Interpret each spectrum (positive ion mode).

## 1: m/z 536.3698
536.3739 (100) C27H55NO7P+ precursor; 184.0742 (18) C5H15NO4P+; 518.3643 (11) C27H53NO6P+ (loss of H2O); 519.4036 (8); 457.1690 (8); 501.1265 (7); 501.3887 (6); 439.1671 (6); 476.2563 (4); 483.3864 (4); 104.1071 (4) C5H14NO+; 513.2359 (4); 439.1555 (3); 281.0465 (3); 86.0955 (3) C5H12N+; 347.2940 (3); 299.0586 (3); 435.1536 (3)
ID: Level 3: LPC 19:1 | C27H54NO7P | [M+H]+. Elutes at 2.1 min.

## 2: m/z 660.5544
625.5151 (100); 339.2913 (96) C21H39O3+; 660.5543 (94) C41H74NO5+ precursor; 643.5264 (79) C41H71O5+ (loss of NH3); 337.2744 (54) C21H37O3+; 361.2743 (25) C23H37O3+; 313.2668 (12); 287.2422 (10); 363.2859 (10); 643.5891 (9); 121.0994 (9); 133.1031 (8); 271.2416 (6) C20H31+; 187.1429 (4); 387.2835 (4); 311.2698 (3)
ID: DG 38:5, C41H70O5, [M+NH4]+; diacylglycerol by its class-specific fragments. Elutes at 7.6 min.

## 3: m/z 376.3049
191.1791 (100) C14H23+; 135.1168 (73) C10H15+; 376.3074 (61) C20H42NO5+ precursor; 151.0964 (57) C6H15O4+; 153.1268 (22) C10H17O+; 121.1016 (17) C9H13+; 341.2701 (16) C20H37O4+ (loss of H2O + NH3); 133.0857 (14); 209.1907 (14); 95.0856 (12) C7H11+; 107.0869 (12); 109.1006 (10) C8H13+; 149.1317 (9) C11H17+; 253.2182 (8); 119.0850 (8) C9H11+; 83.0875 (6); 93.0703 (5) C7H9+; 89.0611 (5)
ID: Ion formula probably C20H42NO5+. Elutes at 0.9 min.

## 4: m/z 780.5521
780.5520 (100) C44H79NO8P+ precursor; 184.0733 (37) C5H15NO4P+; 373.1001 (18); 357.0681 (18); 745.1901 (17); 447.1189 (10); 431.0863 (9); 356.0716 (8); 372.1008 (8); 358.0675 (7); 374.0981 (7); 355.0694 (7); 371.1013 (7); 449.1150 (7); 359.0657 (6); 375.0981 (6) C19H20O6P+; 283.0490 (6); 448.1181 (6)
ID: phosphatidylcholine; PC 36:5; C44H78NO8P; [M+H]+. Only the total of carbons and double bonds is known. Elutes at 5.5 min.

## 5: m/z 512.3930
512.3931 (100) C29H54NO6+ precursor; 421.3669 (88) C27H49O3+ (loss of C2H5NO3); 495.3695 (73) C29H51O6+ (loss of NH3); 467.3767 (71) C28H51O5+ (loss of CH3NO); 449.3603 (40) C28H49O4+ (loss of CH5NO2); 477.3503 (38); 379.3554 (37) C25H47O2+; 335.3333 (32) C23H43O+; 431.3597 (23); 407.3483 (17); 333.3201 (16); 113.0582 (14); 323.3274 (14); 379.3146 (14); 155.0679 (12); 417.3381 (12) C27H45O3+ (loss of C2H9NO3); 389.3483 (10); 400.9825 (9)
ID: The ion is C29H54NO6+. Elutes at 3.9 min.

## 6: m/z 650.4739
650.4722 (100) C34H69NO8P+ precursor; 477.0559 (66); 539.0685 (49); 555.0996 (39); 135.0622 (38); 184.0728 (37) C5H15NO4P+; 326.9641 (31); 388.9802 (21); 197.0761 (17); 344.9734 (6); 465.0535 (5); 220.0799 (5); 633.3090 (5); 615.0931 (5); 633.1605 (4); 406.9889 (4); 573.0988 (4); 476.9926 (4)
ID: Lipid: PC 26:0 (C34H68NO8P, [M+H]+). Elutes at 4.5 min.

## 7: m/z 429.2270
429.2291 (100) C25H33O6+ precursor; 133.1012 (65) C10H13+; 119.0865 (53) C9H11+; 369.1935 (10); 309.1718 (7) C17H25O5+; 149.0978 (6); 313.1218 (6) C22H17O2+; 105.0701 (5) C8H9+; 281.1382 (4) C15H21O5+; 135.0814 (4) C9H11O+; 327.1847 (4); 369.1703 (4) C22H25O5+ (loss of C3H8O); 295.1225 (3); 309.1878 (3); 133.0638 (3); 131.0850 (2); 412.1647 (2); 403.2538 (2)
ID: The ion is C25H33O6+. Elutes at 0.8 min.

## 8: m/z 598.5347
563.5022 (100) C36H67O4+ (loss of H2O + NH3); 339.2884 (30) C21H39O3+; 598.5314 (21); 563.5406 (8); 313.2722 (8) C19H37O3+; 299.2475 (8); 299.2712 (8); 326.3708 (4)
ID: Ion C36H72NO5+, likely [M+NH4]+ of C36H68O5; structure open. Class: Glycerolipids. Elutes at 7.8 min.

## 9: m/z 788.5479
184.0731 (100) C5H15NO4P+; 185.0760 (29); 186.0776 (10); 786.0684 (4); 124.9991 (3)
ID: [M+H]+ of PS 36:2, C42H78NO10P. Elutes at 6.9 min.

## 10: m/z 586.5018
569.4782 (100) C34H65O6+ (loss of NH3); 551.4679 (98) C34H63O5+ (loss of H2O + NH3); 281.2459 (97) C18H33O2+; 533.4609 (55); 317.2690 (53) C18H37O4+; 299.2613 (53) C21H33N+•; 551.1525 (38); 586.5061 (33) C34H68NO6+ precursor; 279.2312 (22) C18H31O2+; 253.2145 (22); 551.1300 (20); 263.2425 (18); 297.2410 (16) C18H33O3+; 217.1951 (15) C16H25+; 245.2252 (13) C18H29+; 199.1730 (12); 173.1150 (11); 466.3235 (9)
ID: The ion is C34H68NO6+. Elutes at 2.3 min.

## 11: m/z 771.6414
630.6102 (100); 771.6354 (54) C44H88N2O6P+ precursor; 184.0726 (9) C5H15NO4P+; 612.5807 (6); 612.6191 (6); 753.6140 (4)
ID: Ion C44H88N2O6P+, likely [M+H]+ of C44H87N2O6P; structure open. Class: Organic phosphoric acids and derivatives. Elutes at 7.9 min.

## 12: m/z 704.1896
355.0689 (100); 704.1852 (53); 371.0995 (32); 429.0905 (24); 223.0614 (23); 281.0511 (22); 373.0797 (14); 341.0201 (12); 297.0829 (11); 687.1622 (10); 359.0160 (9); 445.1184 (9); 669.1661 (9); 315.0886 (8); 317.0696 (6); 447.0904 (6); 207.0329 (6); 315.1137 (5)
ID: No confident match or formula. Elutes at 3.6 min.

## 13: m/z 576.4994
576.4951 (100) C36H66NO4+ precursor; 559.4742 (81) C36H63O4+ (loss of NH3); 279.2313 (66) C18H31O2+; 541.4559 (18); 523.4442 (12); 489.3944 (11) C31H53O4+ (loss of C5H13N); 439.4396 (7); 209.1579 (6); 137.1302 (6); 163.1119 (4) C11H15O+; 109.1010 (4) C8H13+; 95.0880 (4); 243.2133 (4); 438.4389 (4); 173.1329 (4) C13H17+; 397.2023 (4); 81.0685 (3); 523.4630 (3)
ID: Ion C36H66NO4+, likely [M+NH4]+ of C36H62O4; structure open. Elutes at 4.2 min.

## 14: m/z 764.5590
764.5551 (100) C44H79NO7P+ precursor; 184.0728 (22) C5H15NO4P+; 623.5007 (12); 524.3114 (1); 762.0929 (1); 337.2742 (1)
ID: [M+H]+ of PC O-36:6, C44H78NO7P (rule-based lipid annotation). Elutes at 6.1 min.

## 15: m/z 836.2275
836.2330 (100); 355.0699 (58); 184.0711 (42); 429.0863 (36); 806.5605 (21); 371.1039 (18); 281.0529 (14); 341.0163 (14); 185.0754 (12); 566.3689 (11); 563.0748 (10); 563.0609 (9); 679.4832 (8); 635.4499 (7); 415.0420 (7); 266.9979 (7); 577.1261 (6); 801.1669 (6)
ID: Unassigned. Elutes at 6.1 min.

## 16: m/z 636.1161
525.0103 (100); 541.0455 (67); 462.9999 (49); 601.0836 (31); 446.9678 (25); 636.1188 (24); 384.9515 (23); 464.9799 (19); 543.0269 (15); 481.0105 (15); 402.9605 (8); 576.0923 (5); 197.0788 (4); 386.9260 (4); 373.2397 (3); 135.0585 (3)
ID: No annotation. Elutes at 3.0 min.

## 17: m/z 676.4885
184.0732 (100) C5H15NO4P+; 185.0756 (18)
ID: [M+H]+ of PC 28:1, C36H70NO8P (rule-based lipid annotation). Elutes at 5.2 min.

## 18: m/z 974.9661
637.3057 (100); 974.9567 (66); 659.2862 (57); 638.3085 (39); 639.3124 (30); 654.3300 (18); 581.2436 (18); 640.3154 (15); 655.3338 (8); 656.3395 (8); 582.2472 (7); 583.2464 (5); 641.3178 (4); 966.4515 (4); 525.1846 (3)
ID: Not annotated. Elutes at 2.7 min.

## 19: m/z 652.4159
652.4169 (100) C32H63NO10P+ precursor; 184.0726 (29) C5H15NO4P+; 592.2897 (14); 397.2026 (3); 520.3332 (2); 599.1730 (2); 227.1349 (2); 239.1295 (1) C13H19O4+
ID: The ion is C32H63NO10P+. Class: Glycerophospholipids. Elutes at 1.2 min.

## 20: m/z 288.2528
135.1166 (100) C10H15+; 191.1791 (81) C14H23+ (loss of C2H11NO3); 153.1260 (65); 288.2532 (61) C16H34NO3+ precursor; 95.0865 (53) C7H11+; 209.1902 (49) C14H25O+ (loss of C2H9NO2); 253.2196 (36); 109.1005 (33) C8H13+; 107.0847 (26) C8H11+; 149.1332 (25) C11H17+; 121.1017 (21) C9H13+; 119.0849 (18) C9H11+; 125.0966 (18) C8H13O+; 97.0661 (13); 93.0697 (13) C7H9+; 211.2065 (12) C14H27O+ (loss of C2H7NO2); 81.0726 (12); 151.1475 (12) C11H19+
ID: The ion is C16H34NO3+. Elutes at 0.9 min.

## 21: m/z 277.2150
235.1691 (100) C15H23O2+ (loss of C3H6); 277.2173 (43) C18H29O2+ precursor; 179.1066 (18) C11H15O2+ (loss of C7H14); 57.0716 (3)
ID: Ion C18H29O2+, likely [M+H]+ of C18H28O2; structure open. Elutes at 5.7 min.

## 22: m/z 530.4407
281.2476 (100) C18H33O2+; 299.2565 (59) C18H35O3+; 317.2705 (57) C18H37O4+; 263.2385 (27) C18H31O+; 513.4128 (19) C30H57O6+ (loss of NH3); 245.2290 (17); 495.3907 (15); 530.4373 (14) C30H60NO6+ precursor; 477.3887 (14); 179.1411 (9); 161.1321 (9) C12H17+; 88.1140 (8); 279.2309 (7) C18H31O2+; 297.2389 (6); 221.2299 (6); 495.4335 (6); 235.2415 (5) C17H31+; 467.0525 (4)
ID: The ion is C30H60NO6+. Elutes at 1.2 min.

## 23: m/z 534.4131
499.3754 (100) C32H51O4+ (loss of H2O + NH3); 481.3654 (50) C32H49O3+ (loss of 2 H2O + NH3); 517.3964 (45); 517.3684 (37); 463.3520 (35); 499.3997 (17) C32H53NO3+•; 445.3412 (14); 279.1653 (11); 399.2924 (11); 389.2657 (11); 341.2464 (8); 184.0668 (7); 159.1197 (7); 147.0215 (7); 517.1862 (6); 203.1458 (6); 454.3812 (6); 403.2901 (5)
ID: The ion is C32H56NO5+. Elutes at 1.2 min.

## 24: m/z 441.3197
441.3221 (100) C25H45O6+ precursor; 315.1798 (59) C16H27O6+; 209.1175 (12) C12H17O3+; 247.2085 (11); 89.0607 (11); 165.0922 (7) C10H13O2+; 291.2327 (7) C19H31O2+; 121.0655 (7) C8H9O+; 133.0855 (6); 93.0721 (6); 191.1068 (5) C12H15O2+; 163.1112 (5) C11H15O+; 147.0816 (4) C10H11O+; 119.0826 (4); 177.1155 (4); 149.0988 (3); 181.1587 (2) C12H21O+; 59.0653 (2)
ID: Ion C25H45O6+, likely [M+H]+ of C25H44O6; structure open. Elutes at 1.6 min.
Ranked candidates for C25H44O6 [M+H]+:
- CCCCCCC(C)(C)c1ccc(OCCOCCOCCOCCOCCO)cc1, p=30%
- CCCCCCCCCc1ccc(OCCOCCOCCOCCOCCO)cc1, p=30%
- other, p=40%

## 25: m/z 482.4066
482.4077 (100) C25H56NO7+ precursor; 283.1754 (71) C12H27O7+; 465.3808 (33) C25H53O7+ (loss of NH3); 177.1116 (25); 133.0867 (16); 89.0606 (14); 447.2827 (7); 373.1035 (6); 447.3662 (6) C25H51O6+ (loss of H2O + NH3); 367.2897 (5); 355.0621 (5); 224.0614 (5); 223.0623 (5); 239.1491 (4) C10H23O6+; 465.3458 (4); 225.0623 (4); 380.0200 (4); 297.0887 (3)
ID: Ion C25H56NO7+, likely [M+NH4]+ of C25H52O7; structure open. Class: Organooxygen compounds. Elutes at 3.7 min.
Ranked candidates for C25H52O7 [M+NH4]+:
- CCCCCCCCCCCCCOCCOCCOCCOCCOCCOCCO, p=20%
- CCCCCCCCCCCC(C)OCCOCCOCCOCCOCCOCCO (in silico), p=10%
- other, p=70%

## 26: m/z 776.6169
184.0732 (100) C5H15NO4P+; 185.0759 (27); 355.0719 (26); 371.0983 (18); 357.0720 (14); 186.0783 (13); 373.0995 (12); 341.0122 (11); 281.0503 (10); 356.0706 (10); 447.1217 (9); 429.0862 (8); 445.1240 (7); 716.4996 (7); 372.0911 (5); 125.0001 (5) C2H6O4P+; 372.1055 (5); 343.0196 (5)
ID: Level 3: PC 35:0 | C43H86NO8P | [M+H]+. Elutes at 7.5 min.

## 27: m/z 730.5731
730.5683 (100) C41H81NO7P+ precursor; 339.2907 (52) C21H39O3+; 392.2924 (25) C20H43NO4P+; 589.5538 (16) C39H73O3+; 307.2985 (3); 712.5583 (3); 462.2978 (2) C23H45NO6P+; 294.3109 (2); 462.2849 (2)
ID: [M+H]+ of C41H80NO7P. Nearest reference: PE O-36:2; the fit is partial. Belongs to ether phosphatidylethanolamine. Elutes at 7.7 min.

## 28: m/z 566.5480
548.5378 (100) C36H70NO2+ (loss of H2O); 264.2668 (32); 236.2381 (20) C16H30N+; 566.5487 (20) C36H72NO3+ precursor; 530.5296 (9) C36H68NO+ (loss of 2 H2O); 282.2806 (6) C18H36NO+
ID: Cer 36:1;O2, C36H71NO3, [M+H]+; ceramide by its class-specific fragments. Sum composition; the individual chains are not resolved. Elutes at 7.5 min.

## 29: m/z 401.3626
383.3537 (100) C24H47O3+ (loss of H2O); 109.1018 (87) C8H13+; 365.3403 (53) C24H45O2+ (loss of 2 H2O); 289.0715 (31); 127.1111 (15) C8H15O+; 239.2339 (11); 67.0550 (10) C5H7+; 296.9576 (10); 341.0910 (7); 384.9535 (7); 57.0742 (6); 301.1348 (5); 383.2406 (5); 366.2035 (4); 88.1197 (3); 258.9645 (3)
ID: Ion C24H49O4+, likely [M+H]+ of C24H48O4; structure open. Class: Fatty Acyls. Elutes at 3.7 min.

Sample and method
Sample: run type: pooled QC
Dataset: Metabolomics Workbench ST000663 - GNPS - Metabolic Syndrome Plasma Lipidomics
